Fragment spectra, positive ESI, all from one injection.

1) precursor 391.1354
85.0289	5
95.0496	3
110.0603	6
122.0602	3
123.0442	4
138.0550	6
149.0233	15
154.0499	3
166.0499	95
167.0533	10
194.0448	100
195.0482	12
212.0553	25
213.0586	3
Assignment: DIMBOA + O-Hex, COc1ccc2c(c1)OC(OC1OC(CO)C(O)C(O)C1O)C(=O)N2O or a close isomer (C15H19NO10, [M+NH4]+). It comes off at 2.0 min.
Chance of each structure for C15H19NO10 [M+NH4]+: DIMBOA + O-Hex, COc1ccc2c(c1)OC(OC1OC(CO)C(O)C(O)C1O)C(=O)N2O (0.90); other (0.10)

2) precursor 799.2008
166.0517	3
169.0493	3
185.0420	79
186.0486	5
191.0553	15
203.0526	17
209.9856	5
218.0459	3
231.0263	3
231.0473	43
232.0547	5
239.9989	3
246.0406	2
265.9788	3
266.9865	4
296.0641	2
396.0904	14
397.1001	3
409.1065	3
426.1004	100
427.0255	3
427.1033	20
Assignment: Not annotated. It comes off at 1.9 min.

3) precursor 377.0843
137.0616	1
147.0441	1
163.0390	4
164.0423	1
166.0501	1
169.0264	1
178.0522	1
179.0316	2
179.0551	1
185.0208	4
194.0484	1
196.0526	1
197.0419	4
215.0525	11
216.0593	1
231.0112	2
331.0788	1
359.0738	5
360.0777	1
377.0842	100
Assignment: C16H18O9, [M+Na]+: Chlorogenic Acid or an isomer (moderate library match). O=C(C=Cc1ccc(O)c(O)c1)OC1CC(O)(C(=O)O)CC(O)C1O Ambiguous: Cryptochlorogenic acid (O=C(C=Cc1ccc(O)c(O)c1)OC1C(O)CC(O)(C(=O)O)CC1O) fits too. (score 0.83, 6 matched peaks). It comes off at 1.8 min.

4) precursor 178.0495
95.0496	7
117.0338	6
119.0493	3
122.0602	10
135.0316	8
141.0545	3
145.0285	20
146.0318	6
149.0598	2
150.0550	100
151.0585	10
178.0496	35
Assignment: Assigned ions: 150.0550 C8H8NO2+, 122.0602 C7H8NO+. Ion formula C9H8NO3+; adduct and structure open. It comes off at 1.7 min.

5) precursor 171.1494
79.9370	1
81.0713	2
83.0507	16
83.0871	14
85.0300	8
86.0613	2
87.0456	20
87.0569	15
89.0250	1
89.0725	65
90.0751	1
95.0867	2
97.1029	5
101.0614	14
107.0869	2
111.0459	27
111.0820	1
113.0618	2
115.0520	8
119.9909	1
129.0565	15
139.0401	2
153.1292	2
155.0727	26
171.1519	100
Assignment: Unknown. It comes off at 0.3 min.

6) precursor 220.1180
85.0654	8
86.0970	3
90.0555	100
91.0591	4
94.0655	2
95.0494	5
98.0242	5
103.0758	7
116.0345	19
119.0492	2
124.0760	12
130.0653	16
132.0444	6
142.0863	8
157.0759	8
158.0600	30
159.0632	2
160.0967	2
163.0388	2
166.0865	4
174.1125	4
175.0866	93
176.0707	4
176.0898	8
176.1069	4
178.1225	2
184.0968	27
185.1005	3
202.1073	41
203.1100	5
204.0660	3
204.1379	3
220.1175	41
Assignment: Main product ions: 202.1073 C9H16NO4+, 184.0968 C9H14NO3+, 130.0653 C9H8N+, 124.0760 C7H10NO+, 116.0345 C4H6NO3+, 90.0555 C3H8NO2+. [M+H]+ of C9H17NO5: pantothenic acid, CC(C)(CO)C(O)C(=O)NCCC(=O)O. It comes off at 0.7 min.
Chance of each structure for C9H17NO5 [M+H]+: pantothenic acid, CC(C)(CO)C(O)C(=O)NCCC(=O)O (0.94); other (0.06)

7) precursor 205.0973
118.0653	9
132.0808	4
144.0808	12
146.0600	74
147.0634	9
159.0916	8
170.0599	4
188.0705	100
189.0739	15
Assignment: Level 2: Tryptophan | C11H12N2O2 | [M+H]+ | NC(Cc1c[nH]c2ccccc12)C(=O)O Could also be O=C(O)CNCc1c[nH]c2ccccc12. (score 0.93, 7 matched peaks). It comes off at 0.9 min.

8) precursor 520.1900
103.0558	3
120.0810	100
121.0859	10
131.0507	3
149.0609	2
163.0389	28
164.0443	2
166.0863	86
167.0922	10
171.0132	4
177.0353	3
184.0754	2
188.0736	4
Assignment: Unassigned. It comes off at 0.6 min.

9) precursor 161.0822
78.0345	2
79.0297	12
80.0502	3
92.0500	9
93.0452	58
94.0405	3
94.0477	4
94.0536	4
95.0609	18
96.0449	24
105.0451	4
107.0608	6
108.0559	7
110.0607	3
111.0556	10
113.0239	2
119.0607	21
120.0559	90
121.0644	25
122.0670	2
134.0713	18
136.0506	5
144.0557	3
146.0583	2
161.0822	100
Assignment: Ion formula C8H9N4+; adduct and structure open. It comes off at 0.3 min.

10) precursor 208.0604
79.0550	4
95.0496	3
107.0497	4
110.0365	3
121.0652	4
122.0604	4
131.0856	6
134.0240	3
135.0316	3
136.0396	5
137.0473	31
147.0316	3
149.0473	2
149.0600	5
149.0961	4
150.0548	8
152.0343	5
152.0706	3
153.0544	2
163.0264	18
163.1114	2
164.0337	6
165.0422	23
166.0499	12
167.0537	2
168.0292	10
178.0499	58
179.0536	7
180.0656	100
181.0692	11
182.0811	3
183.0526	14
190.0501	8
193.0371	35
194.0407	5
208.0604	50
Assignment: Fragment formulas: 180.0656 C9H10NO3+, 178.0499 C9H8NO3+, 168.0292 C7H6NO4+, 166.0499 C8H8NO3+. Ion formula C10H10NO4+; adduct and structure open. It comes off at 1.9 min.

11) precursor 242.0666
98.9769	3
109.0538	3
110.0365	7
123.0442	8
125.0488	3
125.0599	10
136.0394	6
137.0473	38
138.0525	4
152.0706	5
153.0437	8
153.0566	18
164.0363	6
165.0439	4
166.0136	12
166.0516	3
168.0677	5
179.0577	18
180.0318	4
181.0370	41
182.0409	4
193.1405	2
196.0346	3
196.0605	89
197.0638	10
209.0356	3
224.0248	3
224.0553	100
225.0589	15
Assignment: Fragments: 224.0553 C10H10NO5+, 196.0605 C9H10NO4+, 166.0136 C7H4NO4+, 136.0394 C7H6NO2+, 125.0599 C7H9O2+, 123.0442 C7H7O2+. Ion formula C10H12NO6+; adduct and structure open. It comes off at 1.2 min.

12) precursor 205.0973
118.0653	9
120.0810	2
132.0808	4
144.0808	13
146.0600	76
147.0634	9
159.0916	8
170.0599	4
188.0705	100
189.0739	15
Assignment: Neutral losses: H3N (ammonia) to 188.0705, CH2O2 (formic acid (or H2O + CO)) to 159.0916. Diagnostic: 159.0916 tryptophan immonium. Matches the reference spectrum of Tryptophan. Formula C11H12N2O2, ion [M+H]+, structure c1cccc2c(CC(N)C(=O)O)c[nH]c12. The spectrum does not separate it from O=C(O)CNCc1c[nH]c2ccccc12. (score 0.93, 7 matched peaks). It comes off at 0.5 min.

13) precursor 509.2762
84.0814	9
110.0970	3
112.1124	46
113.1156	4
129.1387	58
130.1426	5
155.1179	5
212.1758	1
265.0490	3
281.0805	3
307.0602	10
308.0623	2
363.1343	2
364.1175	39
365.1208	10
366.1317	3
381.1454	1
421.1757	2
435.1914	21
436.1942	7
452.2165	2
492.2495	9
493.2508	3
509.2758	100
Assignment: Likely formula C28H36N4O5 ([M+H]+, ion C28H37N4O5+). It comes off at 1.4 min.

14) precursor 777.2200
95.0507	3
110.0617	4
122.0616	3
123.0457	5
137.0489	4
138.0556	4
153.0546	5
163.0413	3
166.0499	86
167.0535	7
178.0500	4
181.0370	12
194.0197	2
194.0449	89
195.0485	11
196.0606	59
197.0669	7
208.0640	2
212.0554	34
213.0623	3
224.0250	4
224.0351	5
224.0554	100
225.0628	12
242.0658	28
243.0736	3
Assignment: Unassigned. It comes off at 1.7 min.

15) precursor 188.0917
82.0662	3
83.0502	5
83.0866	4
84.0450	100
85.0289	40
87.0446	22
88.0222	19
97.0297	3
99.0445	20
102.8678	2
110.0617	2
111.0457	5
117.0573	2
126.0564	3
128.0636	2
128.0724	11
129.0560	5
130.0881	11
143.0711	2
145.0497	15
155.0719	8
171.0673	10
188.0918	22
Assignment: Fragment formulas: 85.0289 C4H5O2+, 84.0450 C4H6NO+. Ion formula C8H14NO4+; adduct and structure open. It comes off at 0.2 min.

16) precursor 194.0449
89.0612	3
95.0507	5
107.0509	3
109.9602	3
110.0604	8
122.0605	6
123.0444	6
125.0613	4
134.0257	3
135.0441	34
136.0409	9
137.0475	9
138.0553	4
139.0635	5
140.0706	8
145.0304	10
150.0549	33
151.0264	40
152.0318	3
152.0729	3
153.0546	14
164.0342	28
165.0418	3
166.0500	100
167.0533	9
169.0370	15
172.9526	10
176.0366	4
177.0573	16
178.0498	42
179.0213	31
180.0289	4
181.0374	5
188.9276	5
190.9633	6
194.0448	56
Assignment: Ion formula C9H8NO4+; adduct and structure open. It comes off at 1.2 min.

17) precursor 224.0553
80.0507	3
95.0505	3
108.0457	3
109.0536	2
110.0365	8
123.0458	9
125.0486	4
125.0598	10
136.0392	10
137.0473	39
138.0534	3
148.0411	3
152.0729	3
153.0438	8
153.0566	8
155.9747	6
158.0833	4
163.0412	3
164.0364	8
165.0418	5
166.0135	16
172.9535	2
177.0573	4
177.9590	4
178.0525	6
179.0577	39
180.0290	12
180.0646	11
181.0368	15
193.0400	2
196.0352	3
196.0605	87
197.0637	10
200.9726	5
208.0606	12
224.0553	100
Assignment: Ion formula C10H10NO5+; adduct and structure open. It comes off at 1.1 min.

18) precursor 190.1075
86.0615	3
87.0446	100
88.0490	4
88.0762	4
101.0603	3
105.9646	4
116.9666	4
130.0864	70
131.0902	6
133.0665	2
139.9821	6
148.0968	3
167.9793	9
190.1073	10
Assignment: Ion formula C8H16NO4+; adduct and structure open. Likely class: Carboxylic acids and derivatives. It comes off at 1.5 min.

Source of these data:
Source: Zea mays
Mass spectrometer: Q-Exactive
Method: Q-Exactive LC-MS/MS
Health: healthy
Dataset: 3D-Maize I
Keywords: Maize, Metabolomics, LC-MS/MS
Repository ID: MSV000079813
